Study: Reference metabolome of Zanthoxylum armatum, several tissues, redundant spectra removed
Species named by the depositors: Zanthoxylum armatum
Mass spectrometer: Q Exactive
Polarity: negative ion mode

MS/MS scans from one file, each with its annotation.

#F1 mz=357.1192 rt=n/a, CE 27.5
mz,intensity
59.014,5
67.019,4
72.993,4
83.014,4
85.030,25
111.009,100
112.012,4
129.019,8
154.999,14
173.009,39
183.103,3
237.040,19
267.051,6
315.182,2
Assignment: C16H21O9-; most likely C16H22O9 as [M-H]-. No structure assigned. Estimated probability 0.98.
Peak formulas, by exact mass: m/z 59.014 C2H3O2-; m/z 83.014 C4H3O2-; m/z 85.030 C4H5O2-; m/z 111.009 C5H3O3-; m/z 129.019 C5H5O4-; m/z 173.009 C6H5O6- (loss of C10H16O3); m/z 237.040 C11H9O6- (loss of C5H12O3); m/z 267.051 C12H11O7- (loss of C4H10O2)

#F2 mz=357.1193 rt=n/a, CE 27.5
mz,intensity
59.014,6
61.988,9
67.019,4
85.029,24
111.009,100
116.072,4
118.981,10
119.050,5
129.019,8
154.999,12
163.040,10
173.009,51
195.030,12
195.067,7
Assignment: C16H21O9-; most likely C16H22O9 as [M-H]-. No structure assigned. Estimated probability 0.96.
Peak formulas, by exact mass: m/z 59.014 C2H3O2-; m/z 67.019 C4H3O-; m/z 85.029 C4H5O2-; m/z 111.009 C5H3O3-; m/z 119.050 C8H7O-; m/z 129.019 C5H5O4-; m/z 163.040 C9H7O3- (loss of C7H14O6); m/z 173.009 C6H5O6- (loss of C10H16O3); m/z 195.030 C9H7O5- (loss of C7H14O4); m/z 195.067 C10H11O4- (loss of C6H10O5)

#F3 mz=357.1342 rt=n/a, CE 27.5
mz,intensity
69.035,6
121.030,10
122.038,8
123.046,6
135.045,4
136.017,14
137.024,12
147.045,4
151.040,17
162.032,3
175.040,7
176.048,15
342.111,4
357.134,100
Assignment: Composition C20H21O6-; not identified further. Estimated probability 1.00.
Peak formulas, by exact mass: m/z 69.035 C4H5O-; m/z 121.030 C7H5O2-; m/z 122.038 C7H6O2-•; m/z 123.046 C7H7O2-; m/z 135.045 C8H7O2-; m/z 136.017 C7H4O3-•; m/z 137.024 C7H5O3-; m/z 147.045 C9H7O2-; m/z 151.040 C8H7O3-; m/z 162.032 C9H6O3-•; m/z 175.040 C10H7O3- (loss of C10H14O3); m/z 176.048 C10H8O3-•; m/z 342.111 C19H18O6-•; m/z 357.134 precursor

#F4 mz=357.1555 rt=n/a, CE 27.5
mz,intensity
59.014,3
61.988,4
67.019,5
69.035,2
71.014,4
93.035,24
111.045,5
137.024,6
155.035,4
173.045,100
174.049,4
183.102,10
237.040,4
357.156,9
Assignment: C17H25O8-; most likely C17H26O8 as [M-H]-. No structure assigned. Likely class: Organooxygen compounds. Estimated probability 0.96.
Peak formulas, by exact mass: m/z 67.019 C4H3O-; m/z 93.035 C6H5O-; m/z 111.045 C6H7O2-; m/z 137.024 C7H5O3-; m/z 173.045 C7H9O5- (loss of C10H16O3); m/z 183.102 C10H15O3- (loss of C7H10O5); m/z 357.156 precursor

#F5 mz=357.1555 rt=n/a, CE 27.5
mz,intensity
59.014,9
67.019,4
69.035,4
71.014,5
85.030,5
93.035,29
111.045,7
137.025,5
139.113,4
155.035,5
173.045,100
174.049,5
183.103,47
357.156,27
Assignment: Composition C17H25O8-; not identified further. Estimated probability 0.96.
Peak formulas, by exact mass: m/z 59.014 C2H3O2-; m/z 67.019 C4H3O-; m/z 71.014 C3H3O2-; m/z 85.030 C4H5O2-; m/z 93.035 C6H5O-; m/z 111.045 C6H7O2-; m/z 137.025 C7H5O3-; m/z 155.035 C7H7O4-; m/z 173.045 C7H9O5- (loss of C10H16O3); m/z 183.103 C10H15O3- (loss of C7H10O5); m/z 357.156 precursor

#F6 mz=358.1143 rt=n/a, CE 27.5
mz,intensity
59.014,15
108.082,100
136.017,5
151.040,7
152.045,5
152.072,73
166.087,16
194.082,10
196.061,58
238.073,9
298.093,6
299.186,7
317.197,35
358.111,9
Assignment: C15H20NO9-; most likely C15H21NO9 as [M-H]-. No structure assigned. Estimated probability 0.96.
Peak formulas, by exact mass: m/z 59.014 C2H3O2-; m/z 108.082 C7H10N-; m/z 151.040 C8H7O3-; m/z 152.072 C8H10NO2-; m/z 166.087 C9H12NO2- (loss of C6H8O7); m/z 194.082 C10H12NO3- (loss of C5H8O6); m/z 196.061 C9H10NO4- (loss of C6H10O5); m/z 238.073 C11H12NO5- (loss of C4H8O4); m/z 298.093 C13H16NO7- (loss of C2H4O2); m/z 358.111 precursor

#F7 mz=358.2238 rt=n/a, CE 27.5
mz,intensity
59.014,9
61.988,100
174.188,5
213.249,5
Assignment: Composition C18H32NO6-; not identified further. Estimated probability 0.99.
Peak formulas, by exact mass: m/z 59.014 C2H3O2-; m/z 174.188 C10H24NO- (loss of C8H8O5)

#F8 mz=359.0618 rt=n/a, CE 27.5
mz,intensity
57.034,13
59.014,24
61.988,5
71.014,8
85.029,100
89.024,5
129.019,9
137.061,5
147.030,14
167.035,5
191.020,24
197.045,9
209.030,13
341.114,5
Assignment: C14H15O11-; most likely C14H16O11 as [M-H]-. No structure assigned. Estimated probability 0.97.
Possible structures for C14H16O11 [M-H]- (probability): COc1cc(C(=O)OC(C(=O)O)C(O)C(O)C(O)C(=O)O)ccc1O (in silico): 19%; not listed: 81%
Peak formulas, by exact mass: m/z 57.034 C3H5O-; m/z 59.014 C2H3O2-; m/z 71.014 C3H3O2-; m/z 85.029 C4H5O2-; m/z 89.024 C3H5O3-; m/z 129.019 C5H5O4-; m/z 137.061 C8H9O2-; m/z 147.030 C5H7O5-; m/z 167.035 C8H7O4- (loss of C6H8O7); m/z 191.020 C6H7O7- (loss of C8H8O4); m/z 197.045 C9H9O5- (loss of C5H6O6); m/z 209.030 C6H9O8- (loss of C8H6O3)

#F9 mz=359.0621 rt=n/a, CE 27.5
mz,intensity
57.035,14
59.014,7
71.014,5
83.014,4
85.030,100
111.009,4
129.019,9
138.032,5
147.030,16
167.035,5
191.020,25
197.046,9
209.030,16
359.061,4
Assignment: C14H15O11-; most likely C14H16O11 as [M-H]-. No structure assigned. Estimated probability 0.98.
Possible structures for C14H16O11 [M-H]- (probability): COc1cc(C(=O)OC(C(=O)O)C(O)C(O)C(O)C(=O)O)ccc1O (in silico): 19%; not listed: 81%
Peak formulas, by exact mass: m/z 57.035 C3H5O-; m/z 59.014 C2H3O2-; m/z 71.014 C3H3O2-; m/z 85.030 C4H5O2-; m/z 111.009 C5H3O3-; m/z 129.019 C5H5O4-; m/z 147.030 C5H7O5-; m/z 167.035 C8H7O4- (loss of C6H8O7); m/z 191.020 C6H7O7- (loss of C8H8O4); m/z 197.046 C9H9O5- (loss of C5H6O6); m/z 209.030 C6H9O8- (loss of C8H6O3); m/z 359.061 precursor

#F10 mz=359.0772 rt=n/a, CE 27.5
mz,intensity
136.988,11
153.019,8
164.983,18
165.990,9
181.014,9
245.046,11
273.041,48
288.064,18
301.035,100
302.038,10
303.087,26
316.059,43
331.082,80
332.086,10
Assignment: C18H15O8-; most likely C18H16O8 as [M-H]-. No structure assigned. Estimated probability 0.99.
Peak formulas, by exact mass: m/z 153.019 C7H5O4-; m/z 181.014 C8H5O5- (loss of C10H10O3); m/z 245.046 C13H9O5- (loss of C5H6O3); m/z 273.041 C14H9O6- (loss of C4H6O2); m/z 288.064 C15H12O6-•; m/z 301.035 C15H9O7- (loss of C3H6O); m/z 303.087 C16H15O6- (loss of C2O2); m/z 316.059 C16H12O7-•; m/z 331.082 C17H15O7- (loss of CO)

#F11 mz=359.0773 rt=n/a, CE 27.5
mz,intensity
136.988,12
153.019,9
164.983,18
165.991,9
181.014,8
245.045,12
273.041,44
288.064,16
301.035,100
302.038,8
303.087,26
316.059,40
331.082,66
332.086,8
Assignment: C18H15O8-; most likely C18H16O8 as [M-H]-. No structure assigned. Estimated probability 0.99.
Peak formulas, by exact mass: m/z 153.019 C7H5O4-; m/z 181.014 C8H5O5- (loss of C10H10O3); m/z 245.045 C13H9O5- (loss of C5H6O3); m/z 273.041 C14H9O6- (loss of C4H6O2); m/z 288.064 C15H12O6-•; m/z 301.035 C15H9O7- (loss of C3H6O); m/z 303.087 C16H15O6- (loss of C2O2); m/z 316.059 C16H12O7-•; m/z 331.082 C17H15O7- (loss of CO)

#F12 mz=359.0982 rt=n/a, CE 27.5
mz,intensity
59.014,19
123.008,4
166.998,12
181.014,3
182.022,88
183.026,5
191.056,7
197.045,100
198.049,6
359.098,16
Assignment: C15H19O10-; most likely C15H20O10 as [M-H]-. No structure assigned. Estimated probability 0.99.
Peak formulas, by exact mass: m/z 59.014 C2H3O2-; m/z 182.022 C8H6O5-•; m/z 191.056 C7H11O6- (loss of C8H8O4); m/z 197.045 C9H9O5- (loss of C6H10O5); m/z 359.098 precursor
